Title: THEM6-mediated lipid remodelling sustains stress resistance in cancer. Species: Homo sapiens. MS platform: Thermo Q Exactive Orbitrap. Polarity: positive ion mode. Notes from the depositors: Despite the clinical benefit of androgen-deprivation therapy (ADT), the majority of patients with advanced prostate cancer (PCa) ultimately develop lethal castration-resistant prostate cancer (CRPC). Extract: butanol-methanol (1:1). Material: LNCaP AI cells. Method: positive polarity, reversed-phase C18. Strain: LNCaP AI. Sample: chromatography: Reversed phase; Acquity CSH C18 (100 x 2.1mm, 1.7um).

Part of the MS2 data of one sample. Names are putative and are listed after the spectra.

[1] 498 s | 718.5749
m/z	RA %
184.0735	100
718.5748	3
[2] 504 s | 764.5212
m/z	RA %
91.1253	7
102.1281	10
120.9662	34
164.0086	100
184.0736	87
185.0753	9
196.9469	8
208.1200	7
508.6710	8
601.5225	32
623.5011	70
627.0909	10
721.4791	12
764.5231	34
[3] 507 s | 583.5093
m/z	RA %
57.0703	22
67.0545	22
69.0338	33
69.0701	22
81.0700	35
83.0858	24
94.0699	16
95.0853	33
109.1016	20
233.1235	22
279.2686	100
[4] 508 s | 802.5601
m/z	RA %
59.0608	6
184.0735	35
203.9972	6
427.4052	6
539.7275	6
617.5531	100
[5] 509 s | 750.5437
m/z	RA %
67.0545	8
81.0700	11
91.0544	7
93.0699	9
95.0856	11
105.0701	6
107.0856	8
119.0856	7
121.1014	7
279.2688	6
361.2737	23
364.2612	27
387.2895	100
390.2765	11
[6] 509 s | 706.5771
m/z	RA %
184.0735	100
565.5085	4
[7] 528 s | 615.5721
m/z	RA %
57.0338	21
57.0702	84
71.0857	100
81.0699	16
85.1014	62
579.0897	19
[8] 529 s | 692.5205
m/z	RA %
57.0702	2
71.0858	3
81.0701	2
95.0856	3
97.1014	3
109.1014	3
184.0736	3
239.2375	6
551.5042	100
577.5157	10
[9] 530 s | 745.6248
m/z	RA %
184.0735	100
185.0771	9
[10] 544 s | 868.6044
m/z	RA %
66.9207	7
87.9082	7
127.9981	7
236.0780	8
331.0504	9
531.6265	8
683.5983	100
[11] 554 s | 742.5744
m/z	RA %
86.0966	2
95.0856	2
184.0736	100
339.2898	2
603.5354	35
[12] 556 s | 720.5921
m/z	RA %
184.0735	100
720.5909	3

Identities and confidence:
1 (718.5749): Lipid PC O-32:1 (C40H80NO7P, [M+H]+); chains and positions are not fixed.
Peak assignments: 184.0735 = C5H15NO4P+ | 718.5748 = C40H81NO7P+ (precursor)
2 (764.5212): The ion is C41H76NNaO8P+. Class: Glycerophospholipids.
Peak assignments: 102.1281 = C6H16N+ | 164.0086 = C2H8NNaO4P+ | 196.9469 = CH3NaO8P+ | 623.5011 = C39H68NaO4+ | 721.4791 = C39H71NaO8P+ | 764.5231 = C41H76NNaO8P+ (precursor)
3 (583.5093): C39H67O3+ fits the precursor and fragments; [M+H]+ of C39H66O3. Structure not assigned.
Peak assignments: 57.0703 = C4H9+ | 67.0545 = C5H7+ | 69.0338 = C4H5O+ | 69.0701 = C5H9+ | 81.0700 = C6H9+ | 83.0858 = C6H11+ | 95.0853 = C7H11+ | 109.1016 = C8H13+ | 279.2686 = C19H35O+
4 (802.5601): Level 3: PS 37:2 | C43H80NO10P | [M+H]+.
Peak assignments: 617.5531 = C40H73O4+
5 (750.5437): The ion is C43H77NO7P+.
Peak assignments: 67.0545 = C5H7+ | 81.0700 = C6H9+ | 91.0544 = C7H7+ | 93.0699 = C7H9+ | 95.0856 = C7H11+ | 105.0701 = C8H9+ | 107.0856 = C8H11+ | 119.0856 = C9H11+ | 121.1014 = C9H13+ | 279.2688 = C19H35O+ | 361.2737 = C23H37O3+ | 364.2612 = C18H39NO4P+ | 387.2895 = C25H39O3+ | 390.2765 = C20H41NO4P+
6 (706.5771): Lipid PC O-31:0 (C39H80NO7P, [M+H]+); chains and positions are not fixed.
Peak assignments: 184.0735 = C5H15NO4P+
7 (615.5721): Ion C41H75O3+; neutral C41H74O3, RDBE 5; structure open.
Peak assignments: 57.0338 = C3H5O+ | 57.0702 = C4H9+ | 71.0857 = C5H11+ | 81.0699 = C6H9+ | 85.1014 = C6H13+
8 (692.5205): Level 3: PE 32:0 | C37H74NO8P | [M+H]+.
Peak assignments: 239.2375 = C16H31O+ | 551.5042 = C35H67O4+
9 (745.6248): Lipid SM 37:1;O2 (C42H85N2O6P, [M+H]+); chains and positions are not fixed.
Peak assignments: 184.0735 = C5H15NO4P+
10 (868.6044): The ion is C46H88NNaO10P+. This ion alone may not settle the call.
Peak assignments: 127.9981 = C4H2NO4+
11 (742.5744): The ion is C40H82NNaO7P+. Class: Glycerophospholipids. This ion alone may not settle the call.
Peak assignments: 603.5354 = C39H71O4+
12 (720.5921): The ion is C40H83NO7P+. Class: Glycerophospholipids.
Peak assignments: 184.0735 = C5H15NO4P+ | 720.5909 = C40H83NO7P+ (precursor)
